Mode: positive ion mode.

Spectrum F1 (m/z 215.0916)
101.0598:100[C5H9O2+] 111.0441:45[C6H7O2+] 129.0546:36 87.0442:21[C4H7O2+] 83.0493:21[C5H7O+] 147.0653:12[C6H11O4+ (loss of C4H4O)]
Annotation: C10H15O5+; most likely C10H14O5 as [M+H]+. No structure assigned. RT 4.4 min.
Possible structures for C10H14O5 [M+H]+ (probability): 6-(2-methylprop-2-enoyloxy)-6-oxohexanoic acid, C=C(C)C(=O)OC(=O)CCCCC(=O)O (0.08) | O=C(O)CCCCC(=O)OCC#CCO (in silico) (0.06) | 6-but-2-enoyloxy-6-oxohexanoic acid, CC=CC(=O)OC(=O)CCCCC(=O)O (0.05) | other (0.81)

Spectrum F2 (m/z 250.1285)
129.0546:100 147.0652:96[C6H11O4+] 111.0440:69[C6H7O2+] 101.0597:51[C5H9O2+] 87.0441:30[C4H7O2+] 83.0493:8[C5H7O+] 105.0546:2 232.1330:2
Annotation: C10H20NO6+; most likely C10H16O6 as [M+NH4]+. No structure assigned. RT 4.3 min.

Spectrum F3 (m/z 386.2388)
127.0755:100[C7H11O2+] 87.0442:84[C4H7O2+] 351.1447:40 333.1339:33 89.0598:29[C4H9O2+] 351.2014:27[C16H31O8+ (loss of H2O + NH3)] 305.1391:27 133.0860:27[C6H13O3+] 351.1074:22 287.1283:22 157.0862:21[C8H13O3+] 369.1557:20 386.2339:17 323.1129:15 315.1231:14 323.1497:14 305.1025:13 369.1176:13
Annotation: C16H36NO9+; most likely C16H32O9 as [M+NH4]+. No structure assigned. RT 4.4 min.

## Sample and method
Source given for the study: environmental samples
Acquired on: Q Exactive
Study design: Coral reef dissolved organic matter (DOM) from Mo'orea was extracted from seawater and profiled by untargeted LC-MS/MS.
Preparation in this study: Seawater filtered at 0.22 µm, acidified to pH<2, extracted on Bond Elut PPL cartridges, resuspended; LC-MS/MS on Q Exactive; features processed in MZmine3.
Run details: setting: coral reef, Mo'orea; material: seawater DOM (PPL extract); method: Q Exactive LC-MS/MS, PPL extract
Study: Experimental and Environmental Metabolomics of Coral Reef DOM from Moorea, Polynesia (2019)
